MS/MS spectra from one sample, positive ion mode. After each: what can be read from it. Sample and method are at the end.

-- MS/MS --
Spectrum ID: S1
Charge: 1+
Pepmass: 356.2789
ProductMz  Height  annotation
81.0699  90  C6H9+
95.0854  75  C7H11+
107.0854  85  C8H11+
109.1010  87  C8H13+
119.0854  70  C9H11+
121.1010  100  C9H13+
123.1166  82  C9H15+
127.1115  73  C8H15O+
135.1165  68  C10H15+
303.2306  98  C20H31O2+ (loss of 2 H2O + NH3)
Assignment: The ion is C20H38NO4+. Class: Prenol lipids. RT 4.0 min.

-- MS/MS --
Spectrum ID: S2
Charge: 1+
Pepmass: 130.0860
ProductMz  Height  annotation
77.9988  5
84.0444  41  C4H6NO+ (loss of C2H6O)
84.0807  26  C5H10N+ (loss of CH2O2)
85.0284  98  C4H5O2+ (loss of C2H7N)
87.0040  72
96.0091  8
112.0755  9  C6H10NO+ (loss of H2O)
113.9635  34
130.0861  100  precursor
Assignment: The ion is C6H12NO2+. RT 4.2 min.

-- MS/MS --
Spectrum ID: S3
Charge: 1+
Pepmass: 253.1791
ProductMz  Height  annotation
81.0699  53  C6H9+ (loss of C9H16O3)
85.0647  48  C5H9O+ (loss of C10H16O2)
109.0646  30  C7H9O+ (loss of C8H16O2)
109.1010  49  C8H13+ (loss of C7H12O3)
119.0853  57  C9H11+ (loss of C6H14O3)
121.1009  100  C9H13+ (loss of C6H12O3)
127.0751  61  C7H11O2+ (loss of C8H14O)
159.1165  38  C12H15+ (loss of C3H10O3)
175.1478  41  C13H19+ (loss of C2H6O3)
235.1688  42  C15H23O2+ (loss of H2O)
Assignment: Ion C15H25O3+, likely [M+H]+ of C15H24O3; structure open. RT 4.1 min.
Structure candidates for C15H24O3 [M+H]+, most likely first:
  15% tricinonoic acid, C=C(C=CC(CCC(C)=O)C(C)C)CCC(=O)O
  8% 7-methylidene-10-oxo-4-propan-2-ylundec-5-enoic acid, C=C(C=CC(CCC(=O)O)C(C)C)CCC(C)=O
  77% something else

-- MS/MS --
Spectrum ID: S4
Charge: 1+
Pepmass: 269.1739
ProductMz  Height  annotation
81.0699  54  C6H9+ (loss of C9H16O4)
83.0491  83  C5H7O+ (loss of C10H18O3)
95.0853  39  C7H11+ (loss of C8H14O4)
97.0646  76  C6H9O+ (loss of C9H16O3)
107.0853  49  C8H11+ (loss of C7H14O4)
109.1009  100  C8H13+ (loss of C7H12O4)
115.0751  35  C6H11O2+ (loss of C9H14O2)
119.0853  49  C9H11+ (loss of C6H14O4)
121.1009  94  C9H13+ (loss of C6H12O4)
127.1114  35  C8H15O+ (loss of C7H10O3)
Assignment: The ion is C15H25O4+. RT 4.0 min.

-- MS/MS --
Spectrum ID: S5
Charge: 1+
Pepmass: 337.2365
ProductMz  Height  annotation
81.0699  58  C6H9+
93.0697  49  C7H9+
95.0854  64  C7H11+
107.0853  73  C8H11+
109.1010  74  C8H13+
119.0853  76  C9H11+
121.1009  100  C9H13+
133.1009  67  C10H13+
147.1166  52  C11H15+ (loss of C9H18O4)
161.1322  58  C12H17+ (loss of C8H16O4)
Assignment: The ion is C20H33O4+. RT 4.1 min.

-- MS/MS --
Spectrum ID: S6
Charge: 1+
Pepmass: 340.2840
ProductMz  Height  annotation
95.0853  100  C7H11+
107.0852  64  C8H11+
121.1009  55  C9H13+
123.1165  54  C9H15+
133.1008  75  C10H13+
135.1164  73  C10H15+
147.1164  60  C11H15+ (loss of C9H23NO3)
269.2254  65  C20H29+ (loss of H9NO3)
287.2358  82  C20H31O+ (loss of 2 H2O + NH3)
305.2462  50  C20H33O2+ (loss of H2O + NH3)
Assignment: Ion C20H38NO3+, likely [M+NH4]+ of C20H34O3; structure open. RT 4.1 min.

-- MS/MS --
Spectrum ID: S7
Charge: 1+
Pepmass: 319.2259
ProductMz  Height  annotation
99.0439  67  C5H7O2+
105.0697  57  C8H9+
109.1010  100  C8H13+
119.0853  68  C9H11+
133.1009  90  C10H13+ (loss of C10H18O3)
145.1010  74  C11H13+ (loss of C9H18O3)
147.1165  90  C11H15+ (loss of C9H16O3)
159.1166  57  C12H15+ (loss of C8H16O3)
175.1115  63  C12H15O+ (loss of C8H16O2)
261.1842  72  C17H25O2+ (loss of C3H6O)
Assignment: The ion is C20H31O3+. RT 4.1 min.

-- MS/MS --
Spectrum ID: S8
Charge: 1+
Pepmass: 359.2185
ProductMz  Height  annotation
219.1351  42  C12H20NaO2+ (loss of C8H12O2)
297.2178  4  C19H30NaO+ (loss of CH2O3)
341.2081  24  C20H30NaO3+ (loss of H2O)
359.2186  100  precursor
Assignment: Ion C20H32NaO4+, likely [M+Na]+ of C20H32O4; structure open. RT 4.1 min.

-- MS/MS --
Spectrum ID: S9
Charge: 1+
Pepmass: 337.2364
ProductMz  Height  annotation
81.0699  73  C6H9+
93.0697  56  C7H9+
95.0854  71  C7H11+
107.0853  79  C8H11+
109.1010  75  C8H13+
119.0853  89  C9H11+
121.1009  100  C9H13+
133.1009  74  C10H13+
135.1165  70  C10H15+
161.1322  67  C12H17+ (loss of C8H16O4)
Assignment: The ion is C20H33O4+. RT 4.0 min.

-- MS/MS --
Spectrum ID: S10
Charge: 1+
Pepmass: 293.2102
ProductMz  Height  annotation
93.0697  65  C7H9+
95.0853  44  C7H11+ (loss of C11H18O3)
99.0438  40  C5H7O2+ (loss of C13H22O)
107.0853  56  C8H11+ (loss of C10H18O3)
109.1009  45  C8H13+ (loss of C10H16O3)
119.0853  100  C9H11+ (loss of C9H18O3)
121.1009  87  C9H13+ (loss of C9H16O3)
133.1008  40  C10H13+ (loss of C8H16O3)
161.1322  61  C12H17+ (loss of C6H12O3)
275.1997  42  C18H27O2+ (loss of H2O)
Assignment: The ion is C18H29O3+. RT 3.9 min.

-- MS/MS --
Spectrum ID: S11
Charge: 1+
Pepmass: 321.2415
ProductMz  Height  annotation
81.0698  91  C6H9+
95.0853  88  C7H11+
107.0853  100  C8H11+
109.1009  80  C8H13+
119.0852  79  C9H11+
121.1009  100  C9H13+
123.1165  86  C9H15+ (loss of C11H18O3)
133.1008  69  C10H13+ (loss of C10H20O3)
135.1164  95  C10H15+ (loss of C10H18O3)
303.2305  71  C20H31O2+ (loss of H2O)
Assignment: The ion is C20H33O3+. RT 4.0 min.

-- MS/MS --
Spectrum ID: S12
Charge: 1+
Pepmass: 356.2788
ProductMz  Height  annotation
81.0699  51  C6H9+
95.0854  66  C7H11+
107.0853  65  C8H11+
109.1009  74  C8H13+
119.0853  82  C9H11+
121.1009  100  C9H13+
135.1165  51  C10H15+
161.1324  55  C12H17+ (loss of C8H21NO4)
177.0907  63  C11H13O2+ (loss of C9H25NO2)
303.2296  56
Assignment: Ion C20H38NO4+, likely [M+NH4]+ of C20H34O4; structure open. Class: Prenol lipids. RT 4.1 min.

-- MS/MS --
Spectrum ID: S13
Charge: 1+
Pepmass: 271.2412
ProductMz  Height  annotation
81.0699  22  C6H9+ (loss of C14H22)
95.0853  28  C7H11+ (loss of C13H20)
107.0853  22  C8H11+ (loss of C12H20)
109.1010  27  C8H13+ (loss of C12H18)
121.1009  23  C9H13+ (loss of C11H18)
149.1322  19  C11H17+ (loss of C9H14)
161.1322  25  C12H17+ (loss of C8H14)
163.1478  19  C12H19+ (loss of C8H12)
215.1791  24  C16H23+ (loss of C4H8)
271.2413  100  precursor
Assignment: The ion is C20H31+. RT 4.0 min.

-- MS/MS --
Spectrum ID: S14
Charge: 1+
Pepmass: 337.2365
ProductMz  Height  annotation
81.0699  81  C6H9+
83.0491  85  C5H7O+
93.0697  69  C7H9+
95.0854  72  C7H11+
107.0854  92  C8H11+
109.0647  69  C7H9O+
109.1010  87  C8H13+
119.0853  71  C9H11+
121.1009  100  C9H13+
133.1010  67  C10H13+
Assignment: The ion is C20H33O4+. RT 4.3 min.

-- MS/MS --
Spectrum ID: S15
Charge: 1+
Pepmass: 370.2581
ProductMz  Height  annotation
95.0854  13  C7H11+
107.0853  13  C8H11+
121.1010  19  C9H13+
123.1166  27  C9H15+
135.1165  15  C10H15+
223.1689  54  C14H23O2+ (loss of C6H13NO3)
259.1687  90  C17H23O2+ (loss of C3H13NO3)
299.1997  17  C20H27O2+ (loss of H9NO3)
317.2104  100  C20H29O3+ (loss of 2 H2O + NH3)
335.2210  29  C20H31O4+ (loss of H2O + NH3)
Assignment: The ion is C20H36NO5+. RT 4.2 min.

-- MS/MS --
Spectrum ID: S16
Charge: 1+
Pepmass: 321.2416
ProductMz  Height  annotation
81.0699  71  C6H9+
95.0853  45  C7H11+
107.0853  75  C8H11+
109.0646  43  C7H9O+
109.1009  54  C8H13+
119.0853  46  C9H11+
123.1165  47  C9H15+ (loss of C11H18O3)
133.1008  59  C10H13+ (loss of C10H20O3)
147.1165  54  C11H15+ (loss of C9H18O3)
151.1115  100  C10H15O+ (loss of C10H18O2)
Assignment: Ion C20H33O3+, likely [M+H]+ of C20H32O3; structure open. RT 4.3 min.

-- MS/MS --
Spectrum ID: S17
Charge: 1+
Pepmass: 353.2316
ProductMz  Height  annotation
81.0698  46  C6H9+
99.0438  50  C5H7O2+
107.0852  64  C8H11+
109.1009  54  C8H13+
119.0852  64  C9H11+
121.1009  100  C9H13+
145.1008  65  C11H13+
147.1164  82  C11H15+
161.1321  54  C12H17+ (loss of C8H16O5)
187.1476  48  C14H19+ (loss of C6H14O5)
Assignment: The ion is C20H33O5+. RT 3.9 min.

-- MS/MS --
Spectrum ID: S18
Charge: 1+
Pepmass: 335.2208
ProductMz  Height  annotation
81.0699  45  C6H9+
95.0854  48  C7H11+
107.0853  64  C8H11+
109.1010  48  C8H13+
119.0854  57  C9H11+
121.1010  64  C9H13+
123.1165  54  C9H15+
133.1009  51  C10H13+
317.2099  78
335.2188  100  precursor
Assignment: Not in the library, but it fragments like Norethandrolone (CCC1(O)CCC2C3CCC4=CC(=O)CCC4C3CCC21C) offset by +31.9898 = +O2. Likely C20H30O4, observed as [M+H]+. The formula is firmer than the structure. RT 4.3 min.

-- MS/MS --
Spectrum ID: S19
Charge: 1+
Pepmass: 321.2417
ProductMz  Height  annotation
81.0698  50  C6H9+
93.0697  34  C7H9+
95.0853  46  C7H11+
107.0853  100  C8H11+
109.1009  62  C8H13+
119.0853  36  C9H11+
121.1009  46  C9H13+
123.1165  64  C9H15+ (loss of C11H18O3)
125.0958  37  C8H13O+ (loss of C12H20O2)
135.1164  25  C10H15+ (loss of C10H18O3)
Assignment: The ion is C20H33O3+. RT 4.2 min.

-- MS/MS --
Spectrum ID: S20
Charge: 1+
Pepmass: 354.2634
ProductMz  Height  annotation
81.0699  59  C6H9+
95.0853  61  C7H11+
107.0853  68  C8H11+
109.1010  65  C8H13+
119.0853  67  C9H11+
121.1009  100  C9H13+
133.1008  56  C10H13+
135.1165  51  C10H15+
161.1322  64  C12H17+ (loss of C8H19NO4)
203.1427  61
Assignment: Ion C20H36NO4+, likely [M+NH4]+ of C20H32O4; structure open. Class: Prenol lipids. RT 4.0 min.

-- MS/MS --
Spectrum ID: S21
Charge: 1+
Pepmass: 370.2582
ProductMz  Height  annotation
81.0699  54  C6H9+
107.0854  69  C8H11+
109.1010  57  C8H13+
119.0854  66  C9H11+
121.1010  100  C9H13+
141.0544  50  C7H9O3+
145.1010  57  C11H13+
147.1166  75  C11H15+
161.1323  57  C12H17+
187.1478  53  C14H19+ (loss of C6H17NO5)
Assignment: The ion is C20H36NO5+. RT 3.9 min.

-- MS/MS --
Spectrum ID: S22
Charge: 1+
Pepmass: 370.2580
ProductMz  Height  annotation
109.1009  62  C8H13+
113.0593  72  C6H9O2+
119.0852  59  C9H11+
121.1008  100  C9H13+
127.1114  68  C8H15O+
145.1008  59  C11H13+
147.1164  82  C11H15+
161.1321  64  C12H17+
177.1633  62  C13H21+ (loss of C7H15NO5)
187.1476  62  C14H19+ (loss of C6H17NO5)
Assignment: The ion is C20H36NO5+. RT 4.0 min.

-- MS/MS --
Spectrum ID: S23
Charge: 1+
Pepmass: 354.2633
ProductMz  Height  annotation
81.0699  38  C6H9+
93.0697  43  C7H9+
105.0697  37  C8H9+
107.0853  41  C8H11+
109.1010  46  C8H13+
119.0853  78  C9H11+
121.1010  100  C9H13+
133.1009  42  C10H13+
161.1322  85  C12H17+ (loss of C8H19NO4)
301.2149  44  C20H29O2+ (loss of 2 H2O + NH3)
Assignment: Ion C20H36NO4+, likely [M+NH4]+ of C20H32O4; structure open. Class: Prenol lipids. RT 4.3 min.

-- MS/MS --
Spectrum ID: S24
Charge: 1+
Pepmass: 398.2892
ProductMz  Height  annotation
81.0698  64  C6H9+
95.0854  73  C7H11+
107.0854  67  C8H11+
109.1011  54  C8H13+
119.0854  74  C9H11+
121.1010  100  C9H13+
135.1167  51  C10H15+
145.1012  58  C11H13+
159.1165  67  C12H15+
161.1325  56  C12H17+
Assignment: The ion is C22H40NO5+. Class: Prenol lipids. RT 3.9 min.

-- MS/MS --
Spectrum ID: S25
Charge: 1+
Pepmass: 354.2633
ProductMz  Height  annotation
81.0699  53  C6H9+
83.0491  100  C5H7O+
95.0854  65  C7H11+
107.0853  51  C8H11+
109.1010  55  C8H13+
119.0853  80  C9H11+
121.1009  97  C9H13+
133.1009  49  C10H13+
135.1165  46  C10H15+
161.1322  85  C12H17+ (loss of C8H19NO4)
Assignment: The ion is C20H36NO4+. Class: Prenol lipids. RT 4.2 min.

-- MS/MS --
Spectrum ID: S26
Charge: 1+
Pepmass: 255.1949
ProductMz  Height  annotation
81.0699  75  C6H9+ (loss of C9H18O3)
95.0853  89  C7H11+ (loss of C8H16O3)
99.0439  65  C5H7O2+ (loss of C10H20O)
109.1010  74  C8H13+ (loss of C7H14O3)
121.1009  92  C9H13+ (loss of C6H14O3)
123.1166  92  C9H15+ (loss of C6H12O3)
161.1322  48  C12H17+ (loss of C3H10O3)
177.1635  100  C13H21+ (loss of C2H6O3)
201.1633  48  C15H21+ (loss of 3 H2O)
237.1845  56  C15H25O2+ (loss of H2O)
Assignment: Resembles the [M+H]+ spectrum of 7-methylidene-10-oxo-4-propan-2-ylundec-5-enoic acid (C=C(C=CC(CCC(=O)O)C(C)C)CCC(C)=O, m/z 253.1798); the precursor differs by +H2. Formula C15H26O3, [M+H]+. Most simply two more hydrogens (a reduced form), position undetermined. The scaffold is a hypothesis. RT 3.9 min.

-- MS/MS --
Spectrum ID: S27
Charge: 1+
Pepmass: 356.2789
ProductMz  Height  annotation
81.0699  8  C6H9+
85.0647  100  C5H9O+
95.0853  12  C7H11+
107.0853  8  C8H11+
109.1010  9  C8H13+
121.1009  12  C9H13+
137.1322  6  C10H17+
177.1634  7  C13H21+ (loss of C7H17NO4)
303.2307  5  C20H31O2+ (loss of 2 H2O + NH3)
321.2415  13  C20H33O3+ (loss of H2O + NH3)
Assignment: Ion C20H38NO4+, likely [M+NH4]+ of C20H34O4; structure open. RT 4.3 min.

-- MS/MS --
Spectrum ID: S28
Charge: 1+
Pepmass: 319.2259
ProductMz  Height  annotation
99.0439  63  C5H7O2+
105.0697  72  C8H9+
107.0853  61  C8H11+
109.1010  100  C8H13+
119.0853  79  C9H11+
133.1009  95  C10H13+ (loss of C10H18O3)
145.1009  78  C11H13+ (loss of C9H18O3)
147.1165  90  C11H15+ (loss of C9H16O3)
159.1165  65  C12H15+ (loss of C8H16O3)
175.1114  56  C12H15O+ (loss of C8H16O2)
Assignment: The ion is C20H31O3+. RT 4.1 min.

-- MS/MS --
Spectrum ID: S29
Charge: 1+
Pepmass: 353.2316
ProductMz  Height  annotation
81.0699  47  C6H9+
99.0439  48  C5H7O2+
107.0853  63  C8H11+
109.1010  61  C8H13+
113.0595  48  C6H9O2+
119.0853  55  C9H11+
121.1010  100  C9H13+
145.1009  57  C11H13+
147.1166  69  C11H15+
161.1322  50  C12H17+ (loss of C8H16O5)
Assignment: The ion is C20H33O5+. RT 4.0 min.

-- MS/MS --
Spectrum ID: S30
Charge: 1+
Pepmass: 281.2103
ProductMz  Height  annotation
93.0698  52  C7H9+ (loss of C10H20O3)
95.0854  47  C7H11+ (loss of C10H18O3)
99.0803  94  C6H11O+ (loss of C11H18O2)
107.0854  39  C8H11+ (loss of C9H18O3)
119.0853  60  C9H11+ (loss of C8H18O3)
121.1010  100  C9H13+ (loss of C8H16O3)
127.0751  35  C7H11O2+ (loss of C10H18O)
135.1165  44  C10H15+ (loss of C7H14O3)
147.1165  49  C11H15+ (loss of C6H14O3)
187.1478  85  C14H19+ (loss of C3H10O3)
Assignment: The ion is C17H29O3+. RT 4.0 min.

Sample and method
Instrument: Q Exactive
Extract: methanol-water (1:1)
Run type: standard
Method: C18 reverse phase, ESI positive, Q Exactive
Material: tobacco stain extract
Data set: phase2 1000 teeth
MassIVE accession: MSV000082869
